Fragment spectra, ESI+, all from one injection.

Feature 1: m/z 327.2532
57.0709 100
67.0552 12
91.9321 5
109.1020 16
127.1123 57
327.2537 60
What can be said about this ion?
The ion is C19H35O4+. Possibly formed in the source. (p = 0.99). It comes off at 8.6 min.
Peak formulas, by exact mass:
  57.0709 = C4H9+
  67.0552 = C5H7+
  109.1020 = C8H13+
  127.1123 = C8H15O+
  327.2537 = C19H35O4+ (precursor)

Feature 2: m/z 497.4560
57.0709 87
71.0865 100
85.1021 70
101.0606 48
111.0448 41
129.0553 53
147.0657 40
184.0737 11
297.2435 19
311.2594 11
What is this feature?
The ion is C31H61O4+. Class: Fatty Acyls. (p = 0.99). It comes off at 8.6 min.
Peak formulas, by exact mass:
  57.0709 = C4H9+
  71.0865 = C5H11+
  85.1021 = C6H13+
  101.0606 = C5H9O2+
  111.0448 = C6H7O2+
  129.0553 = C6H9O3+
  147.0657 = C6H11O4+
  297.2435 = C18H33O3+
  311.2594 = C19H35O3+

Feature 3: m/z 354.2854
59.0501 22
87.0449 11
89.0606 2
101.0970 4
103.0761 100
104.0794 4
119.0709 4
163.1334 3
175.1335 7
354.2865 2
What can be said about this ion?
Likely formula C17H36O6 ([M+NH4]+, ion C17H40NO6+). Class: Organooxygen compounds. (p = 0.95). It comes off at 8.6 min.
Peak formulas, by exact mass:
  59.0501 = C3H7O+
  87.0449 = C4H7O2+
  103.0761 = C5H11O2+
  175.1335 = C9H19O3+
  354.2865 = C17H40NO6+ (precursor)
Structure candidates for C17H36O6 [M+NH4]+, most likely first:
  CCCCOCCOCCOCOCCOCCOCCCC: 0.42
  not listed: 0.58

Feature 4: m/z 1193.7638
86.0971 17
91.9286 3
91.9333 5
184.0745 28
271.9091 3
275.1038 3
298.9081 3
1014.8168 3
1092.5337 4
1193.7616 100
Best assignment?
Unassigned. It comes off at 8.7 min.

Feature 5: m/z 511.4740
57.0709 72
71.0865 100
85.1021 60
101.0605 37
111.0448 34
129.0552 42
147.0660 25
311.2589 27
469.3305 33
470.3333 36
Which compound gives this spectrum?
The ion is C32H63O4+. Class: Fatty Acyls. (p = 0.99). It comes off at 8.7 min.
Peak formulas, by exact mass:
  57.0709 = C4H9+
  71.0865 = C5H11+
  85.1021 = C6H13+
  101.0605 = C5H9O2+
  111.0448 = C6H7O2+
  129.0552 = C6H9O3+
  147.0660 = C6H11O4+
  311.2589 = C19H35O3+

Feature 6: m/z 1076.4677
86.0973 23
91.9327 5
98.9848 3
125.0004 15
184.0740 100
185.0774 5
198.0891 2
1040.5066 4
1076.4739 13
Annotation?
No annotation. It comes off at 8.7 min.

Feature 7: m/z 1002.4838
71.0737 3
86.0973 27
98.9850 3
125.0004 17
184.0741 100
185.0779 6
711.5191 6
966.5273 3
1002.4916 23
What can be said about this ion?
Unassigned. It comes off at 8.7 min.

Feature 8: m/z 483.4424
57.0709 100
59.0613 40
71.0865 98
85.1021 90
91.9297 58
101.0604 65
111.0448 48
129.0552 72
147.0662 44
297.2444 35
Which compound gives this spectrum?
Likely formula C30H58O4 ([M+H]+, ion C30H59O4+). Class: Fatty Acyls. (p = 0.98). It comes off at 8.8 min.
Peak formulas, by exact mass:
  57.0709 = C4H9+
  71.0865 = C5H11+
  85.1021 = C6H13+
  101.0604 = C5H9O2+
  111.0448 = C6H7O2+
  129.0552 = C6H9O3+
  147.0662 = C6H11O4+
  297.2444 = C18H33O3+
Structure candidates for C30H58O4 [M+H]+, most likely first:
  bis(10-methylundecyl) hexanedioate, CC(C)CCCCCCCCCOC(=O)CCCCC(=O)OCCCCCCCCCC(C)C: 0.24
  didodecyl hexanedioate, CCCCCCCCCCCCOC(=O)CCCCC(=O)OCCCCCCCCCCCC: 0.09
  bis(2-ethyldecyl) hexanedioate, CCCCCCCCC(CC)COC(=O)CCCCC(=O)OCC(CC)CCCCCCCC: 0.05
  bis(2-butyloctyl) hexanedioate, CCCCCCC(CCCC)COC(=O)CCCCC(=O)OCC(CCCC)CCCCCC: 0.04
  not listed: 0.58

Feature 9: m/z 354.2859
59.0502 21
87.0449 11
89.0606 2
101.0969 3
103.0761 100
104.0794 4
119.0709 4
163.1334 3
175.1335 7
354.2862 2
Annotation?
Likely formula C17H36O6 ([M+NH4]+, ion C17H40NO6+). (p = 0.95). It comes off at 8.8 min.
Peak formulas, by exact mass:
  59.0502 = C3H7O+
  87.0449 = C4H7O2+
  103.0761 = C5H11O2+
  175.1335 = C9H19O3+
  354.2862 = C17H40NO6+ (precursor)
Structure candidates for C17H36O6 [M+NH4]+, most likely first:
  CCCCOCCOCCOCOCCOCCOCCCC: 0.42
  not listed: 0.58

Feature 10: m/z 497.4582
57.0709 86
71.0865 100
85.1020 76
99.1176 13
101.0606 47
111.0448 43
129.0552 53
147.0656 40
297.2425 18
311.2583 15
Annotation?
The ion is C31H61O4+. Class: Fatty Acyls. (p = 0.99). It comes off at 8.8 min.
Peak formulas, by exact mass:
  57.0709 = C4H9+
  71.0865 = C5H11+
  85.1020 = C6H13+
  99.1176 = C7H15+
  101.0606 = C5H9O2+
  111.0448 = C6H7O2+
  129.0552 = C6H9O3+
  147.0656 = C6H11O4+
  297.2425 = C18H33O3+
  311.2583 = C19H35O3+

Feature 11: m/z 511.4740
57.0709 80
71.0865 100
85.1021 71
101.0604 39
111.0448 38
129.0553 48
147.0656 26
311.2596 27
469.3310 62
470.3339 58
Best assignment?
The ion is C32H63O4+. (p = 0.99). It comes off at 8.8 min.
Peak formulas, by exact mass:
  57.0709 = C4H9+
  71.0865 = C5H11+
  85.1021 = C6H13+
  101.0604 = C5H9O2+
  111.0448 = C6H7O2+
  129.0553 = C6H9O3+
  147.0656 = C6H11O4+
  311.2596 = C19H35O3+

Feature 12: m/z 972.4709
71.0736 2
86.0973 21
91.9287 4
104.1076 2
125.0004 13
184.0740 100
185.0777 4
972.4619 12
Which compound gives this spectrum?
Unknown. It comes off at 8.9 min.

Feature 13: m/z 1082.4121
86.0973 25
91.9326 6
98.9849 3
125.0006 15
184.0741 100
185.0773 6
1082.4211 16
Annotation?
Unknown. It comes off at 8.9 min.

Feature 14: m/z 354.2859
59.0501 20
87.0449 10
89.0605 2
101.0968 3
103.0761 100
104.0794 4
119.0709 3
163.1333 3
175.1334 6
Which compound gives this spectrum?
Likely formula C17H36O6 ([M+NH4]+, ion C17H40NO6+). Class: Organooxygen compounds. (p = 0.95). It comes off at 8.9 min.
Peak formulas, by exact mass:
  59.0501 = C3H7O+
  87.0449 = C4H7O2+
  103.0761 = C5H11O2+
  175.1334 = C9H19O3+
Structure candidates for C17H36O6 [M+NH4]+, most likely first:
  CCCCOCCOCCOCOCCOCCOCCCC: 0.42
  not listed: 0.58

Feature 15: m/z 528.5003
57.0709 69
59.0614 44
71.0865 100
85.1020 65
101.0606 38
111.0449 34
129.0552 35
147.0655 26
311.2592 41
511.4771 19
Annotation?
The ion is C32H66NO4+. Class: Fatty Acyls. (p = 0.95). It comes off at 9.0 min.
Peak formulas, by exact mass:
  57.0709 = C4H9+
  71.0865 = C5H11+
  85.1020 = C6H13+
  101.0606 = C5H9O2+
  111.0449 = C6H7O2+
  129.0552 = C6H9O3+
  147.0655 = C6H11O4+
  511.4771 = C32H63O4+

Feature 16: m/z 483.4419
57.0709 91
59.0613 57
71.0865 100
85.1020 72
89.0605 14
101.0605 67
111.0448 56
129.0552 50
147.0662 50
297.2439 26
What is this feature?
Likely formula C30H58O4 ([M+H]+, ion C30H59O4+). (p = 0.98). It comes off at 9.0 min.
Peak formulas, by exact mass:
  57.0709 = C4H9+
  71.0865 = C5H11+
  85.1020 = C6H13+
  101.0605 = C5H9O2+
  111.0448 = C6H7O2+
  129.0552 = C6H9O3+
  147.0662 = C6H11O4+
  297.2439 = C18H33O3+
Structure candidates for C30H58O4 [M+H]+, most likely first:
  bis(10-methylundecyl) hexanedioate, CC(C)CCCCCCCCCOC(=O)CCCCC(=O)OCCCCCCCCCC(C)C: 0.24
  didodecyl hexanedioate, CCCCCCCCCCCCOC(=O)CCCCC(=O)OCCCCCCCCCCCC: 0.09
  bis(2-ethyldecyl) hexanedioate, CCCCCCCCC(CC)COC(=O)CCCCC(=O)OCC(CC)CCCCCCCC: 0.05
  bis(2-butyloctyl) hexanedioate, CCCCCCC(CCCC)COC(=O)CCCCC(=O)OCC(CCCC)CCCCCC: 0.04
  not listed: 0.58

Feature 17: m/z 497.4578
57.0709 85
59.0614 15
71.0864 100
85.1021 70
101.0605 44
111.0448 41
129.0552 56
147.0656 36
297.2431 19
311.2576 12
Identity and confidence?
The ion is C31H61O4+. Class: Fatty Acyls. (p = 0.99). It comes off at 9.0 min.
Peak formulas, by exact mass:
  57.0709 = C4H9+
  71.0864 = C5H11+
  85.1021 = C6H13+
  101.0605 = C5H9O2+
  111.0448 = C6H7O2+
  129.0552 = C6H9O3+
  147.0656 = C6H11O4+
  297.2431 = C18H33O3+

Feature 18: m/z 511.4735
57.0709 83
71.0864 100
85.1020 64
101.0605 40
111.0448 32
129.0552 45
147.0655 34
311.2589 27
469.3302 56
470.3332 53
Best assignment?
The ion is C32H63O4+. Class: Fatty Acyls. (p = 0.99). It comes off at 9.0 min.
Peak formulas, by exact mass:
  57.0709 = C4H9+
  71.0864 = C5H11+
  85.1020 = C6H13+
  101.0605 = C5H9O2+
  111.0448 = C6H7O2+
  129.0552 = C6H9O3+
  147.0655 = C6H11O4+
  311.2589 = C19H35O3+

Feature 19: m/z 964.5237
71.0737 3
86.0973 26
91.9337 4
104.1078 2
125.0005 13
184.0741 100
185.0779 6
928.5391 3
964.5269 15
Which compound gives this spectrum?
No confident match or formula. It comes off at 9.0 min.

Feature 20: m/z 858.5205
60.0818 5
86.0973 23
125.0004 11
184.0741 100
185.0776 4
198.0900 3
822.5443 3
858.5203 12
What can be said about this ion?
Unassigned. It comes off at 9.0 min.

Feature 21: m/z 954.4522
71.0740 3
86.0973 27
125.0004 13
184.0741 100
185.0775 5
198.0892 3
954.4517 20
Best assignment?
Not annotated. It comes off at 9.1 min.

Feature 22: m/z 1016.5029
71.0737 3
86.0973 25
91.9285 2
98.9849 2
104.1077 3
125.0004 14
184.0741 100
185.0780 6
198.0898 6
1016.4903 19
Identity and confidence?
Unknown. It comes off at 9.1 min.

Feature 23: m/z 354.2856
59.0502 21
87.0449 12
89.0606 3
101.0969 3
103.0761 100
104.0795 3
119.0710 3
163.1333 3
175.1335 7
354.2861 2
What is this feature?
Likely formula C17H36O6 ([M+NH4]+, ion C17H40NO6+). Class: Organooxygen compounds. (p = 0.95). It comes off at 9.1 min.
Peak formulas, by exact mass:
  59.0502 = C3H7O+
  87.0449 = C4H7O2+
  103.0761 = C5H11O2+
  175.1335 = C9H19O3+
  354.2861 = C17H40NO6+ (precursor)
Structure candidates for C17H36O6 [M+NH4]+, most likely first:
  CCCCOCCOCCOCOCCOCCOCCCC: 0.42
  not listed: 0.58

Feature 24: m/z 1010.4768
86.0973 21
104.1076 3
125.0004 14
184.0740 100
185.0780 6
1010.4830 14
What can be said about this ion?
Not annotated. It comes off at 9.1 min.

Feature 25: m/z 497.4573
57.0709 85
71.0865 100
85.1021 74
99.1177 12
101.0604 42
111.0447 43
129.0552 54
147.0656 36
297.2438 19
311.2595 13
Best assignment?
The ion is C31H61O4+. Class: Fatty Acyls. (p = 0.99). It comes off at 9.1 min.
Peak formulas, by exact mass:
  57.0709 = C4H9+
  71.0865 = C5H11+
  85.1021 = C6H13+
  99.1177 = C7H15+
  101.0604 = C5H9O2+
  111.0447 = C6H7O2+
  129.0552 = C6H9O3+
  147.0656 = C6H11O4+
  297.2438 = C18H33O3+
  311.2595 = C19H35O3+

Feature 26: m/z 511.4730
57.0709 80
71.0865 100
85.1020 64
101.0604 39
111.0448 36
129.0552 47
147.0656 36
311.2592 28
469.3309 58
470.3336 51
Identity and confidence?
The ion is C32H63O4+. Class: Fatty Acyls. (p = 0.99). It comes off at 9.1 min.
Peak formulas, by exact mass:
  57.0709 = C4H9+
  71.0865 = C5H11+
  85.1020 = C6H13+
  101.0604 = C5H9O2+
  111.0448 = C6H7O2+
  129.0552 = C6H9O3+
  147.0656 = C6H11O4+
  311.2592 = C19H35O3+

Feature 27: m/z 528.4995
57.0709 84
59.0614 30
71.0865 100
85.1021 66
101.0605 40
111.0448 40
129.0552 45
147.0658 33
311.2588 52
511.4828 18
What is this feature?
Likely formula C32H62O4 ([M+NH4]+, ion C32H66NO4+). Class: Fatty Acyls. (p = 0.98). It comes off at 9.1 min.
Peak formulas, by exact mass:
  57.0709 = C4H9+
  71.0865 = C5H11+
  85.1021 = C6H13+
  101.0605 = C5H9O2+
  111.0448 = C6H7O2+
  129.0552 = C6H9O3+
  147.0658 = C6H11O4+
Structure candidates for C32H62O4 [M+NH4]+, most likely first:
  bis(11-methyldodecyl) hexanedioate, CC(C)CCCCCCCCCCOC(=O)CCCCC(=O)OCCCCCCCCCCC(C)C: 0.23
  ditridecyl hexanedioate, CCCCCCCCCCCCCOC(=O)CCCCC(=O)OCCCCCCCCCCCCC: 0.06
  bis(3-butylnonyl) hexanedioate, CCCCCCC(CCCC)CCOC(=O)CCCCC(=O)OCCC(CCCC)CCCCCC: 0.05
  not listed: 0.66

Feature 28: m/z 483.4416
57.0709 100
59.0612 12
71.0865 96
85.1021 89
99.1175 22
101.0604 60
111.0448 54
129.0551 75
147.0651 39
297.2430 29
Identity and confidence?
Likely formula C30H58O4 ([M+H]+, ion C30H59O4+). Class: Fatty Acyls. (p = 0.98). It comes off at 9.1 min.
Peak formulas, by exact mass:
  57.0709 = C4H9+
  71.0865 = C5H11+
  85.1021 = C6H13+
  99.1175 = C7H15+
  101.0604 = C5H9O2+
  111.0448 = C6H7O2+
  129.0551 = C6H9O3+
  147.0651 = C6H11O4+
  297.2430 = C18H33O3+
Structure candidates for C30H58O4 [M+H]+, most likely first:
  bis(10-methylundecyl) hexanedioate, CC(C)CCCCCCCCCOC(=O)CCCCC(=O)OCCCCCCCCCC(C)C: 0.24
  didodecyl hexanedioate, CCCCCCCCCCCCOC(=O)CCCCC(=O)OCCCCCCCCCCCC: 0.09
  bis(2-ethyldecyl) hexanedioate, CCCCCCCCC(CC)COC(=O)CCCCC(=O)OCC(CC)CCCCCCCC: 0.05
  bis(2-butyloctyl) hexanedioate, CCCCCCC(CCCC)COC(=O)CCCCC(=O)OCC(CCCC)CCCCCC: 0.04
  not listed: 0.58

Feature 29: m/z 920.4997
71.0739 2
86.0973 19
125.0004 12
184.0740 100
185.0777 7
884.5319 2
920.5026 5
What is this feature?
No confident match or formula. It comes off at 9.1 min.

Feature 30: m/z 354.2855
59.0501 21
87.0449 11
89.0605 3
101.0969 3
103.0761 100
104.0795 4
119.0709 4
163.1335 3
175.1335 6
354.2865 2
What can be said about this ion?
Likely formula C17H36O6 ([M+NH4]+, ion C17H40NO6+). Class: Organooxygen compounds. (p = 0.95). It comes off at 9.2 min.
Peak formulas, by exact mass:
  59.0501 = C3H7O+
  87.0449 = C4H7O2+
  103.0761 = C5H11O2+
  119.0709 = C5H11O3+
  175.1335 = C9H19O3+
  354.2865 = C17H40NO6+ (precursor)
Structure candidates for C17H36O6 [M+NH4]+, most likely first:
  CCCCOCCOCCOCOCCOCCOCCCC: 0.42
  not listed: 0.58

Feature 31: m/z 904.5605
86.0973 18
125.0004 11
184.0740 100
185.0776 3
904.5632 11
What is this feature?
No annotation. It comes off at 9.2 min.

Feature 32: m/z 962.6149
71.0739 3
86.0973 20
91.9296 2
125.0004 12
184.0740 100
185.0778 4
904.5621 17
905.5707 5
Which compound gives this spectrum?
Not annotated. It comes off at 9.2 min.

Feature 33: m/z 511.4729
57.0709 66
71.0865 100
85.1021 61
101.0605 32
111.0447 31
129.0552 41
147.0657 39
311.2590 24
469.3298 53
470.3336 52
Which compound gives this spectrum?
The ion is C32H63O4+. (p = 0.99). It comes off at 9.3 min.
Peak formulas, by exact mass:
  57.0709 = C4H9+
  71.0865 = C5H11+
  85.1021 = C6H13+
  101.0605 = C5H9O2+
  111.0447 = C6H7O2+
  129.0552 = C6H9O3+
  147.0657 = C6H11O4+
  311.2590 = C19H35O3+

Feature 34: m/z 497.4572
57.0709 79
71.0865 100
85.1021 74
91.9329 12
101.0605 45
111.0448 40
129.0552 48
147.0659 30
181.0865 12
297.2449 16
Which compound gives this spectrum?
The ion is C31H61O4+. Class: Fatty Acyls. (p = 0.99). It comes off at 9.3 min.
Peak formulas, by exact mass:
  57.0709 = C4H9+
  71.0865 = C5H11+
  85.1021 = C6H13+
  101.0605 = C5H9O2+
  111.0448 = C6H7O2+
  129.0552 = C6H9O3+
  147.0659 = C6H11O4+
  297.2449 = C18H33O3+

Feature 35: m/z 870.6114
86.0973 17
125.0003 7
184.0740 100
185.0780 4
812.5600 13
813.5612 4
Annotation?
Unassigned. It comes off at 9.3 min.

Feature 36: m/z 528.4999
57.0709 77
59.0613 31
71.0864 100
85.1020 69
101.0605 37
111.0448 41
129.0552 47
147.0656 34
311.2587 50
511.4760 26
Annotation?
Likely formula C32H62O4 ([M+NH4]+, ion C32H66NO4+). Class: Fatty Acyls. (p = 0.99). It comes off at 9.3 min.
Peak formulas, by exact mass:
  57.0709 = C4H9+
  71.0864 = C5H11+
  85.1020 = C6H13+
  101.0605 = C5H9O2+
  111.0448 = C6H7O2+
  129.0552 = C6H9O3+
  147.0656 = C6H11O4+
  511.4760 = C32H63O4+
Structure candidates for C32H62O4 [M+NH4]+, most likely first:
  bis(11-methyldodecyl) hexanedioate, CC(C)CCCCCCCCCCOC(=O)CCCCC(=O)OCCCCCCCCCCC(C)C: 0.23
  ditridecyl hexanedioate, CCCCCCCCCCCCCOC(=O)CCCCC(=O)OCCCCCCCCCCCCC: 0.06
  bis(3-butylnonyl) hexanedioate, CCCCCCC(CCCC)CCOC(=O)CCCCC(=O)OCCC(CCCC)CCCCCC: 0.05
  not listed: 0.66

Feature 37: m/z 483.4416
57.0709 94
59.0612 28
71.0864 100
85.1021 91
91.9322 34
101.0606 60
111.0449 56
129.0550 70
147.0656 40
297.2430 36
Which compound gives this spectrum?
Likely formula C30H58O4 ([M+H]+, ion C30H59O4+). Class: Fatty Acyls. (p = 0.98). It comes off at 9.3 min.
Peak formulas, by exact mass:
  57.0709 = C4H9+
  71.0864 = C5H11+
  85.1021 = C6H13+
  101.0606 = C5H9O2+
  111.0449 = C6H7O2+
  129.0550 = C6H9O3+
  147.0656 = C6H11O4+
  297.2430 = C18H33O3+
Structure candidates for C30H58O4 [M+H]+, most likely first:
  bis(10-methylundecyl) hexanedioate, CC(C)CCCCCCCCCOC(=O)CCCCC(=O)OCCCCCCCCCC(C)C: 0.24
  didodecyl hexanedioate, CCCCCCCCCCCCOC(=O)CCCCC(=O)OCCCCCCCCCCCC: 0.09
  bis(2-ethyldecyl) hexanedioate, CCCCCCCCC(CC)COC(=O)CCCCC(=O)OCC(CC)CCCCCCCC: 0.05
  bis(2-butyloctyl) hexanedioate, CCCCCCC(CCCC)COC(=O)CCCCC(=O)OCC(CCCC)CCCCCC: 0.04
  not listed: 0.58

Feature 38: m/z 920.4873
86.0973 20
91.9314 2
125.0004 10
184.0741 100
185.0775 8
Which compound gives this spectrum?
Unknown. It comes off at 9.3 min.

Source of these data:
Species: Homo sapiens
Mass spectrometer: Q-Exactive
Preparation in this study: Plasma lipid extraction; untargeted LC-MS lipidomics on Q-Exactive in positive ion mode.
Method: positive mode LC-MS, Q-Exactive
Clinical group: early-stage lung cancer
Material: plasma
Data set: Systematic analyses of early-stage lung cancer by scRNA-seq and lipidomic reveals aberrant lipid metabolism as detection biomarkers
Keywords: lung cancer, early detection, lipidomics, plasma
